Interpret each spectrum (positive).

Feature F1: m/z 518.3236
S over 33%: m/z 184.0730
M 8 to 33%: m/z 460.2524,459.2481 [C21H41NaO7P+ (C3H9N lost)],104.1088
W up to 8%: m/z 313.2753,146.9798,125.0002
Annotation: Ion formula C24H50NNaO7P+; adduct and structure open. Class: Glycerophospholipids. Observed at 7.1 min.

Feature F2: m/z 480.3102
S over 33%: m/z 339.2899 [C21H39O3+]
M 8 to 33%: m/z 477.2200,340.2943,308.2955 [C20H38NO+],184.0746 [C12H10NO+]
W up to 8%: m/z 420.2165,402.2022,313.2729 [C19H37O3+],311.2422,309.2987,265.2508,242.2756,173.0196 [C3H10O6P+],155.0052,149.1317 [C11H17+],124.0126,123.1164,121.0975,104.1068 [C5H14NO+],98.9847 [H4O4P+]
Annotation: Ion formula C23H47NO7P+; adduct and structure open. Observed at 7.2 min.

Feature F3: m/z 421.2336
S over 33%: m/z 421.2343 [C18H39NaO7P+ (precursor)],419.1834,321.1442 [C12H27NaO6P+]
M 8 to 33%: m/z 331.2621,322.1474,221.0541 [C6H15NaO5P+],203.0446 [C6H13NaO4P+],179.1443,146.9819 [C2H5NaO4P+]
W up to 8%: m/z 365.1763,337.2041,305.1402,285.1123,164.9926 [C2H7NaO5P+],123.0804 [C8H11O+]
Annotation: Ion C18H39NaO7P+, likely [M+Na]+ of C18H39O7P; structure open. Observed at 7.3 min.
Possible structures for C18H39O7P [M+Na]+ (probability): 16% Tri(butoxyethyl)phosphate, CCCCOCCOP(=O)(OCCOCCCC)OCCOCCCC; 84% none of these

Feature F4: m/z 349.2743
S over 33%: m/z 349.2739 [C22H37O3+ (precursor)],293.2122 [C18H29O3+ (C4H8 lost)],179.1437 [C12H19O+],123.0802 [C8H11O+]
M 8 to 33%: m/z 294.2150,151.1109 [C10H15O+],135.0811 [C9H11O+]
W up to 8%: m/z 332.2663,331.2630 [C22H35O2+ (H2O lost)],307.2267 [C19H31O3+ (C3H6 lost)],275.1997 [C18H27O2+ (C4H10O lost)],193.1557,180.1479,165.1286,161.1329 [C12H17+],149.0924,149.0137,147.1172 [C11H15+],137.0969 [C9H13O+],135.1149,133.0970,124.0835,121.1031,119.0879,109.0664,107.0864 [C8H11+],95.0848 [C7H11+],93.0697 [C7H9+]
Annotation: Ion formula C22H37O3+; adduct and structure open. Observed at 7.8 min.

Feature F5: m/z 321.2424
S over 33%: m/z 321.2419 [C20H33O3+ (precursor)],151.1114 [C10H15O+]
M 8 to 33%: m/z 303.2357,261.2193 [C18H29O+ (C2H4O2 lost)],149.0946,137.0949 [C9H13O+],135.0807 [C9H11O+],133.0980,109.1037,107.0866,95.0861 [C7H11+]
W up to 8%: m/z 304.2317,275.2395,159.1165 [C12H15+],152.1132,150.1033 [C10H14O+•],147.1186,145.1011 [C11H13+],136.0870,125.0957 [C8H13O+],121.1001 [C9H13+],109.0654 [C7H9O+],105.0675,93.0692 [C7H9+],81.0724
Annotation: Ion formula C20H33O3+; adduct and structure open. Observed at 8.1 min.
Possible structures for C20H32O3 [M+H]+ (probability): 44% 12,15-Epoxy-13,14-dimethyloctadeca-12,14,16-trienoic acid, CC=Cc1oc(CCCCCCCCCCC(=O)O)c(C)c1C; 7% 6-Oxocativic acid, CC1=CC(=O)C2C(C)(C)CCCC2(C)C1CCC(C)CC(=O)O; 49% none of these

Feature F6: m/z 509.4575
S over 33%: m/z 237.2212 [C16H29O+],219.2106 [C16H27+],135.1174 [C10H15+]
M 8 to 33%: m/z 473.4355 [C32H57O2+ (2 H2O lost)],255.2334,238.2246,220.2161,167.1424 [C11H19O+],163.1488 [C12H19+],153.1268 [C10H17O+],149.1320 [C11H17+],139.1126,137.1316 [C10H17+],123.1184,121.1010 [C9H13+],111.1154,109.1005 [C8H13+],97.1010 [C7H13+],95.0856 [C7H11+],83.0869
W up to 8%: m/z 195.1709,185.1523 [C11H21O2+],177.1643 [C13H21+],164.1535,125.0961 [C8H13O+],107.0852 [C8H11+],99.0807 [C6H11O+],81.0703 [C6H9+]
Annotation: Ion formula C32H61O4+; adduct and structure open. Class: Fatty Acyls. Observed at 8.4 min.

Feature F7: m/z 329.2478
S over 33%: m/z 329.2478 [C22H33O2+ (precursor)],187.1486 [C14H19+],175.1483 [C13H19+],173.1315 [C13H17+],161.1315 [C12H17+],159.1168 [C12H15+],147.1168 [C11H15+],145.1006 [C11H13+],135.1165 [C10H15+],133.1008 [C10H13+],131.0848 [C10H11+],121.1005 [C9H13+],119.0857 [C9H11+],117.0693 [C9H9+],107.0856 [C8H11+],105.0695 [C8H9+],93.0706 [C7H9+],91.0550 [C7H7+]
M 8 to 33%: m/z 269.2288,215.1804 [C16H23+],201.1643 [C15H21+],185.1319 [C14H17+],183.1163 [C14H15+],171.1161 [C13H15+],169.1019 [C13H13+],157.1005 [C12H13+],143.0859 [C11H11+],95.0848 [C7H11+]
Annotation: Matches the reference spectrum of FA 22:6: C22H32O2, ion [M+H]+. Observed at 8.4 min.

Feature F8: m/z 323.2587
S over 33%: m/z 323.2589 [C20H35O3+ (precursor)],305.2486 [C20H33O2+ (H2O lost)]
M 8 to 33%: m/z 277.2532 [C19H33O+ (CH2O2 lost)],151.1127,149.1325 [C11H17+],139.1111 [C9H15O+],135.1177 [C10H15+],123.1162 [C9H15+],121.1014 [C9H13+],107.0854 [C8H11+],95.0846 [C7H11+]
W up to 8%: m/z 306.2514,263.2025,165.1261 [C11H17O+],153.1255,152.1168,147.1159 [C11H15+],137.0947,133.1013 [C10H13+],123.0793 [C8H11O+],119.0854 [C9H11+],111.0784,109.1021 [C8H13+],109.0640 [C7H9O+],105.0708,97.1008 [C7H13+],97.0656 [C6H9O+],93.0715
Annotation: Ion C20H35O3+, likely [M+H]+ of C20H34O3; structure open. Observed at 8.7 min.
Possible structures for C20H34O3 [M+H]+ (probability): 47% CCCc1oc(CCCCCCCCCCC(=O)O)c(C)c1C; 4% CC1=C(CCC(C)CCCC(C)CC(=O)O)C(C)(C)CCC1=O; 49% none of these

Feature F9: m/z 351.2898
S over 33%: m/z 351.2899 [C22H39O3+ (precursor)]
M 8 to 33%: m/z 333.2798 [C22H37O2+ (H2O lost)],179.1411,167.1408,119.0858 [C9H11+],109.1020 [C8H13+],107.0853 [C8H11+],81.0711
W up to 8%: m/z 334.2849,305.2846 [C21H37O+ (CH2O2 lost)],277.2141 [C18H29O2+ (C4H10O lost)],263.2045,235.2094,221.1894 [C15H25O+],207.1756,180.1495,149.1342,135.1187,133.1017 [C10H13+],123.0798 [C8H11O+],121.1023,111.0813 [C7H11O+],109.0661,108.0887,95.0885,93.0685,61.0146
Annotation: Ion C22H39O3+, likely [M+H]+ of C22H38O3; structure open. Observed at 9.2 min.
Possible structures for C22H38O3 [M+H]+ (probability): 47% 3,4-Dimethyl-5-pentyl-2-furanundecanoic acid, CCCCCc1oc(CCCCCCCCCCC(=O)O)c(C)c1C; 6% 11-(5-hexyl-4-methylfuran-2-yl)undecanoic acid, CCCCCCc1oc(CCCCCCCCCCC(=O)O)cc1C; 47% none of these

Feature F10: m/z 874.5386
S over 33%: m/z 184.0736
M 8 to 33%: m/z 874.5366 [C50H78NNaO8P+ (precursor)],872.7143,816.4688,815.4678,692.4746,691.4728,146.9819 [C2H5NaO4P+]
W up to 8%: m/z 872.5937,871.7152,817.4702,693.4681,670.4898,669.4944,201.1615,186.0784,185.0773,86.0964
Annotation: Ion formula C50H78NNaO8P+; adduct and structure open. Class: Glycerophospholipids. Observed at 9.9 min.

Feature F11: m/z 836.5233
S over 33%: m/z 696.5082 [C43H71NO4P+],695.5045 [C47H67O4+]
M 8 to 33%: m/z 697.5114,385.2744 [C25H37O3+],184.0730 [C5H15NO4P+]
W up to 8%: m/z 836.5214 [C49H75NO8P+ (precursor)],698.5150,386.2768,355.2830,354.2791 [C24H36NO+],201.1633,173.1331,161.1328,159.1162,157.1002,147.1162,145.1011,143.0849,133.1009,131.0855 [C10H11+],121.1010,119.0855,117.0694,107.0851,105.0700,95.0862,93.0697,91.0551
Annotation: Ion formula C49H75NO8P+; adduct and structure open. Class: Glycerophospholipids. Observed at 10.0 min.

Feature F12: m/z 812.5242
S over 33%: m/z 671.5031 [C45H67O4+],184.0731 [C5H15NO4P+]
M 8 to 33%: m/z 673.5121,672.5072
W up to 8%: m/z 812.5239 [C47H75NO8P+ (precursor)],810.5900,809.5691,674.5121,671.3774,627.5401,385.2755,361.2703,354.2802,330.2805,287.2316,185.0770,161.1319,159.1155,145.1007,143.0863,133.0977,131.0844,129.0719,124.9999,119.0846,117.0679,107.0854,91.0552
Annotation: Ion formula C47H75NO8P+; adduct and structure open. Observed at 10.0 min.

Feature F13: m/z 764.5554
S over 33%: m/z 622.4921,621.4879,184.0721 [C5H15NO4P+]
M 8 to 33%: m/z 623.4962,237.2235,117.0915 [C6H13O2+],108.0867
W up to 8%: m/z 762.5235,761.5411,577.5342,386.2743,385.2682,354.2743 [C17H41NO4P+],311.2585 [C19H35O3+],185.0748,175.1327,157.1234,137.1067,87.0438 [C4H7O2+]
Annotation: Lipid: PC O-36:6 (C44H78NO7P, [M+H]+). Sum composition; the individual chains are not resolved. Observed at 10.1 min.

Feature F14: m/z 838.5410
S over 33%: m/z 698.5234,697.5195 [C47H69O4+]
M 8 to 33%: m/z 699.5252,184.0733 [C5H15NO4P+]
W up to 8%: m/z 838.5352 [C49H77NO8P+ (precursor)],700.5319,387.2895 [C25H39O3+],386.2787,385.2722,356.2953,354.2793 [C24H36NO+],201.1637,173.1325,159.1158,147.1168,145.0997,135.1167,133.1002,131.0852 [C10H11+],129.0713,121.1008,119.0860 [C9H11+],117.0698,107.0855,105.0702,95.0860,93.0701,91.0541
Annotation: Ion formula C49H77NO8P+; adduct and structure open. Class: Glycerophospholipids. Observed at 10.2 min.

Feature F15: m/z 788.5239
S over 33%: m/z 648.5081,647.5042 [C43H67O4+],184.0744 [C12H10NO+]
M 8 to 33%: m/z 786.5353,786.0147
W up to 8%: m/z 786.6202,756.5007,652.5480,651.5381 [C43H71O4+],649.5100,605.5570,603.5381,117.0901 [C6H13O2+],108.0855
Annotation: Ion formula C45H75NO8P+; adduct and structure open. Class: Glycerophospholipids. Observed at 10.3 min.

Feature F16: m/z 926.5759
S over 33%: m/z 624.5071,623.5037
M 8 to 33%: m/z 625.5152
W up to 8%: m/z 926.5834 [C49H85NO13P+ (precursor)],908.5688,891.5606,890.5502 [C49H81NO11P+ (2 H2O lost)],843.5470,842.5346,626.5193,532.3185,385.2750,313.2703,304.0791 [C8H19NO9P+],286.0686,268.0580,250.0474,239.2285,220.0366,207.1106,206.1010,188.0910 [C8H14NO4+],170.0826,159.1189,152.0703,131.0854,122.0589,119.0856
Annotation: Ion formula C49H85NO13P+; adduct and structure open. Observed at 10.4 min.

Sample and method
Source given for the study: food metagenome
Instrument: maXis
Method: dilution 5x
Material: silversides 12
Title: GFOP - subsets - Qemistree
MassIVE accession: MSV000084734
